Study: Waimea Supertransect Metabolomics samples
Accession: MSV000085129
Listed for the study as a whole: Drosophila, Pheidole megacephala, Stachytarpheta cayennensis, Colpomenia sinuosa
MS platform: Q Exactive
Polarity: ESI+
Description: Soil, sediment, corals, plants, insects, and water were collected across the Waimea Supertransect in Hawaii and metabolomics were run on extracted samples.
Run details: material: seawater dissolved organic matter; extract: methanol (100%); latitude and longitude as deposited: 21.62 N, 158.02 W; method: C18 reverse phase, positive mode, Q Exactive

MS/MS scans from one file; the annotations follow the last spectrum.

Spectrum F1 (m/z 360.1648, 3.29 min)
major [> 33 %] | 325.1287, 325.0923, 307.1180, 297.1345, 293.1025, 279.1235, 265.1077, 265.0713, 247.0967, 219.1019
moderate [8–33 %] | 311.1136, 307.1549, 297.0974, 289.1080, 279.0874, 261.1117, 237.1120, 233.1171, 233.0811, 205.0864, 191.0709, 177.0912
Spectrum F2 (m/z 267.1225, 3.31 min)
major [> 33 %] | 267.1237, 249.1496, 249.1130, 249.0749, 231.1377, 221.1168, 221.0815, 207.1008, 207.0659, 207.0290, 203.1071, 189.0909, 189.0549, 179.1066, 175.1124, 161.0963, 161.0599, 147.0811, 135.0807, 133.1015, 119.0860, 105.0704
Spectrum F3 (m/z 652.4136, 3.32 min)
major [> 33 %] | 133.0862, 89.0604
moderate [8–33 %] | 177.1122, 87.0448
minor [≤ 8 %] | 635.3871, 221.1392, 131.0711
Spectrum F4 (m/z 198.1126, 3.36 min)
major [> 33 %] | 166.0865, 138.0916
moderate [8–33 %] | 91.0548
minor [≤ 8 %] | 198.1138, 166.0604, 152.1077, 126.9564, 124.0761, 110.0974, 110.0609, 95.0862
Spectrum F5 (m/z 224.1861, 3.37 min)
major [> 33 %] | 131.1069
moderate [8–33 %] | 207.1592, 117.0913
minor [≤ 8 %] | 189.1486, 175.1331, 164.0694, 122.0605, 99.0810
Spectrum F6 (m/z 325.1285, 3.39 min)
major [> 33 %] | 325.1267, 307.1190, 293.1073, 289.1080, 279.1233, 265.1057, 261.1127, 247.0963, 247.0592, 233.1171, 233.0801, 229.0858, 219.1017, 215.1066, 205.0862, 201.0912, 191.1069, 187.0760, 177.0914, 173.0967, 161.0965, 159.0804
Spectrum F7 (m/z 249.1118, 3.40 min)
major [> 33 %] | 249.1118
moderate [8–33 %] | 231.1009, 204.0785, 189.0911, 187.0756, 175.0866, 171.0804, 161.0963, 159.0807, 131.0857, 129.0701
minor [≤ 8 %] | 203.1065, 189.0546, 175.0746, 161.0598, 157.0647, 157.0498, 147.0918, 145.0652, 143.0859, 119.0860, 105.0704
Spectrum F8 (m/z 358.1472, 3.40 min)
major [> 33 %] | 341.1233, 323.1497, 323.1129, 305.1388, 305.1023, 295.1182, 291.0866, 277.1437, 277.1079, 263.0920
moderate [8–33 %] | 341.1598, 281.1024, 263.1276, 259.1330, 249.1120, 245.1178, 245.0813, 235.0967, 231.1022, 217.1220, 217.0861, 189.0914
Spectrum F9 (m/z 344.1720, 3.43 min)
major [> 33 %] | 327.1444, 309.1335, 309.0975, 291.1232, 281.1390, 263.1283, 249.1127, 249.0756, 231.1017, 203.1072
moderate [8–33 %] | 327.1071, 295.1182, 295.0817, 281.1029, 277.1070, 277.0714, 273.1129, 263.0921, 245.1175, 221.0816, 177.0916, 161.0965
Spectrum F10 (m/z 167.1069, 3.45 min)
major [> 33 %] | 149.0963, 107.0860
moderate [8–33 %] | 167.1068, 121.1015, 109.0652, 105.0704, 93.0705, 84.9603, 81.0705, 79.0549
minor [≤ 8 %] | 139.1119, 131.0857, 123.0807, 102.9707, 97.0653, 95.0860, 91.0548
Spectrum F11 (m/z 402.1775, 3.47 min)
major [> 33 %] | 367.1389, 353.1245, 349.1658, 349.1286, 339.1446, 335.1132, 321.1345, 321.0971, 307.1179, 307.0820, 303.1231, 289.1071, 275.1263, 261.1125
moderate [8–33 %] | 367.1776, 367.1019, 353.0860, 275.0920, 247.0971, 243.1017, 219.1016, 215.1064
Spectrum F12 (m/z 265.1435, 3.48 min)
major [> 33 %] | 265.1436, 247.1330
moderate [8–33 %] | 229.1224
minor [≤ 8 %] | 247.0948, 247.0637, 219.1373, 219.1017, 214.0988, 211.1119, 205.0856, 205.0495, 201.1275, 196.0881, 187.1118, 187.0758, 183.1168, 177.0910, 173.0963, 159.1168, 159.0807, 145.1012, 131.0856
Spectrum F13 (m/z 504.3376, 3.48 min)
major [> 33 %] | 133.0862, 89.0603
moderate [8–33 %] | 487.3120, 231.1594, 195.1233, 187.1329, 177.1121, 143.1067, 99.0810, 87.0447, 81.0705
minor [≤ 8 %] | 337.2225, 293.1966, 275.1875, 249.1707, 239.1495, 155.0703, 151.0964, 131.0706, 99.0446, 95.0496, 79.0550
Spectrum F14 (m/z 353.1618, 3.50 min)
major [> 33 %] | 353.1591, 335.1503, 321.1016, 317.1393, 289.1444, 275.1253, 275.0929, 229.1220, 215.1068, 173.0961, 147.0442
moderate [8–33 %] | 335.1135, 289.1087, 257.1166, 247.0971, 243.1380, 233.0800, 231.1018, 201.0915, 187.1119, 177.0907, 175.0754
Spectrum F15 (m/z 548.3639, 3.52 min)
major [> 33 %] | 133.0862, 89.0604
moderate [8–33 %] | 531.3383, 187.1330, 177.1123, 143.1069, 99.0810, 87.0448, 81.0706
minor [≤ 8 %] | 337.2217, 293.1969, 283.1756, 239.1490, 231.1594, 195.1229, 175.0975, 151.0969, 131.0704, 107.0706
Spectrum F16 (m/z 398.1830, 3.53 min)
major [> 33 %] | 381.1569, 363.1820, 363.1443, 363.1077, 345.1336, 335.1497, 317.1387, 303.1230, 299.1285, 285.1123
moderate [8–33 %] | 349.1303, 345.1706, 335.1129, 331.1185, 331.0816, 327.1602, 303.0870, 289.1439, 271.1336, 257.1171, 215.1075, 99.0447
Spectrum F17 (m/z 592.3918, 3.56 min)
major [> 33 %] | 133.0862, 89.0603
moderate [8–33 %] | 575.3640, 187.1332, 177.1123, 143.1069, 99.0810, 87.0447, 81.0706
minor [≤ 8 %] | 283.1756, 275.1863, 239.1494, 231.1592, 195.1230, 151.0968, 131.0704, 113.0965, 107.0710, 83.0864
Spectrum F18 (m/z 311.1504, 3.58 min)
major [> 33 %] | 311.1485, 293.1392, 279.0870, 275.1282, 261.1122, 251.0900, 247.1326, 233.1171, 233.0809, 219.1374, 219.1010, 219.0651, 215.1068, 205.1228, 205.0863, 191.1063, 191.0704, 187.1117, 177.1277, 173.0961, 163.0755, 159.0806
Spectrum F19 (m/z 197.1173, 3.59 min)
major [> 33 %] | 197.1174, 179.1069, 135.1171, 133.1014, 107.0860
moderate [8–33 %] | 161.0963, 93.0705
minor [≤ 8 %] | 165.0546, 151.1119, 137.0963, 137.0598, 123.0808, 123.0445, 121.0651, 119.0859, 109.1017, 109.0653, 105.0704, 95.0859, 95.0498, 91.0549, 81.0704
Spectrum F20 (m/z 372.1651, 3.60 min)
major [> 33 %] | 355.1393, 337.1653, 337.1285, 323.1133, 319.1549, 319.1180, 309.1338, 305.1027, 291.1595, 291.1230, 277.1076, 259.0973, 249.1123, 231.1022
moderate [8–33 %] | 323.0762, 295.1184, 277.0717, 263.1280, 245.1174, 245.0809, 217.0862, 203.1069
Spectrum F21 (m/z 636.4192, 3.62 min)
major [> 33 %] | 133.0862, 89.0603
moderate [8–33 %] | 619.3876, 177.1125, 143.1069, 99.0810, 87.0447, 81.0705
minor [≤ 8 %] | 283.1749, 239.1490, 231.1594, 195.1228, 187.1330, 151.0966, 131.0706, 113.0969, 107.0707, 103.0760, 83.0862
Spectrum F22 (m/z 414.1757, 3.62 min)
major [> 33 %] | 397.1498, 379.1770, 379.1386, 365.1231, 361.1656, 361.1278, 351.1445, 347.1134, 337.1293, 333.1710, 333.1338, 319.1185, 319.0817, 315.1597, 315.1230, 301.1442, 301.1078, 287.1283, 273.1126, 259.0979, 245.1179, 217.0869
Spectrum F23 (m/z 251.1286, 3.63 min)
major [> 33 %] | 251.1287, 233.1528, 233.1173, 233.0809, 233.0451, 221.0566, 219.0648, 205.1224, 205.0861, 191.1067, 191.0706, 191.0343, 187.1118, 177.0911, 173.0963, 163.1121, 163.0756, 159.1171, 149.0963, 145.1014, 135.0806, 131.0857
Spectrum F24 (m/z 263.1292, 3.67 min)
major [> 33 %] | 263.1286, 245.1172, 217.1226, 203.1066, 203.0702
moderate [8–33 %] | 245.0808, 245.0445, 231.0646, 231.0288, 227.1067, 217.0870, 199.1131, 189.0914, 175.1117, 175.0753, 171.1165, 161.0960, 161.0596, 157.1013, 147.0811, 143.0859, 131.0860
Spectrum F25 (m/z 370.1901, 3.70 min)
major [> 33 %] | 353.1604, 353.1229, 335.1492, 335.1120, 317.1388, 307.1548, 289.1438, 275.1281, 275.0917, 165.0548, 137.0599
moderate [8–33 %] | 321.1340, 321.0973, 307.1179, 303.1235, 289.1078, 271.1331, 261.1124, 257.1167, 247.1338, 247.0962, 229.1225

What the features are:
F1 (360.1648): Likely formula C16H22O8 ([M+NH4]+, ion C16H26NO8+).
F2 (267.1225): Fragment formulas: 249.1130 C14H17O4+, 189.0909 C12H13O2+, 161.0963 C11H13O+, 133.1015 C10H13+. Composition C14H19O5+; not identified further. Estimated probability 0.96.
F3 (652.4136): Main product ions: 133.0862 C6H13O3+, 89.0604 C4H9O2+, 87.0448 C4H7O2+. Tentative: HO-PEG14-OH (C28H58O15, [M+NH4]+), OCCOCCOCCOCCOCCOCCOCCOCCOCCOCCOCCOCCOCCOCCO, or a close isomer.
F4 (198.1126): Composition C10H16NO3+; not identified further.
F5 (224.1861): Likely formula C10H22O4 ([M+NH4]+, ion C10H26NO4+). Class: Organooxygen compounds.
Candidates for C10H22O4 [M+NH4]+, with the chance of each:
- COCC(C)OCC(C)OCC(C)O (0.08)
- 3-[3-(3-methoxypropoxy)propoxy]propan-1-ol, COCCCOCCCOCCCO (0.07)
- 1-[1-(2-methoxypropoxy)propan-2-yloxy]propan-2-ol, COC(C)COCC(C)OCC(C)O (0.07)
- 1-[2-(2-methoxypropoxy)propoxy]propan-2-ol, COC(C)COC(C)COCC(C)O (0.03)
- not listed (0.75)
F6 (325.1285): No confident match or formula.
F7 (249.1118): Composition C14H17O4+; not identified further.
F8 (358.1472): Main product ions: 323.1129 C16H19O7+, 263.0920 C14H15O5+. Likely formula C16H20O8 ([M+NH4]+, ion C16H24NO8+). Estimated probability 0.98.
F9 (344.1720): Likely formula C16H22O7 ([M+NH4]+, ion C16H26NO7+). Estimated probability 0.99.
F10 (167.1069): Composition C10H15O2+; not identified further.
F11 (402.1775): Likely formula C18H24O9 ([M+NH4]+, ion C18H28NO9+). Estimated probability 0.95.
F12 (265.1435): Fragments: 247.1330 C15H19O3+, 229.1224 C15H17O2+. Likely formula C15H20O4 ([M+H]+, ion C15H21O4+). Estimated probability 0.92.
Candidates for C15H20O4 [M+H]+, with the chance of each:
- Burrodin, C=C1C(=O)OC2CC(C)C3C(O)CC(=O)C3(C)CC12 (0.06)
- CC1Cc2c(c(O)c3c(c2C(C)(C)O)OC(C)C3)O1 (0.04)
- CC1Cc2c(CCCO)c3c(c(O)c2O1)CC(C)O3 (0.04)
- CC1Cc2c(c(O)c3c(c2C(C)CO)OC(C)C3)O1 (0.03)
- not listed (0.83)
F13 (504.3376): Likely formula C22H46O11 ([M+NH4]+, ion C22H50NO11+). Class: Organooxygen compounds.
F14 (353.1618): Fragments: 335.1503 C18H23O6+, 147.0442 C9H7O2+. Likely formula C18H24O7 ([M+H]+, ion C18H25O7+). Estimated probability 0.91.
F15 (548.3639): Peaks explained: 133.0862 C6H13O3+, 99.0810 C6H11O+, 89.0604 C4H9O2+. Likely formula C24H50O12 ([M+NH4]+, ion C24H54NO12+). Class: Organooxygen compounds. Estimated probability 0.99.
F16 (398.1830): Main product ions: 381.1569 C19H25O8+, 363.1443 C19H23O7+, 345.1336 C19H21O6+, 317.1387 C18H21O5+. Likely formula C19H24O8 ([M+NH4]+, ion C19H28NO8+). Estimated probability 0.95.
F17 (592.3918): Fragments: 133.0862 C6H13O3+, 89.0603 C4H9O2+. Level 3: related to the [M+NH4]+ ion of dodecaethylene glycol, OCCOCCOCCOCCOCCOCCOCCOCCOCCOCCOCCOCCO, with +C2H4 (+28.0313 Da). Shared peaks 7, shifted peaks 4. Likely C26H54O13, observed as [M+NH4]+. Treat the relationship as a lead only.
F18 (311.1504): Fragments: 293.1392 C16H21O5+, 233.1171 C14H17O3+, 205.0863 C12H13O3+, 173.0961 C12H13O+. Likely formula C16H22O6 ([M+H]+, ion C16H23O6+). Estimated probability 0.94.
F19 (197.1173): Neutral losses: H2O (water) to 179.1069. Loliolide, C11H16O3, [M+H]+, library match (level 2). SMILES CC1(C)CC(O)CC2(C)OC(=O)C=C12
F20 (372.1651): Likely formula C17H22O8 ([M+NH4]+, ion C17H26NO8+).
F21 (636.4192): Fragments: 133.0862 C6H13O3+, 89.0603 C4H9O2+. Likely formula C28H58O14 ([M+NH4]+, ion C28H62NO14+). Estimated probability 0.99.
F22 (414.1757): Peaks explained: 379.1386 C19H23O8+, 361.1278 C19H21O7+, 333.1338 C18H21O6+. Likely formula C19H24O9 ([M+NH4]+, ion C19H28NO9+). Estimated probability 0.97.
F23 (251.1286): Composition C14H19O4+; not identified further.
F24 (263.1292): Composition C15H19O4+; not identified further.
F25 (370.1901): Unknown.
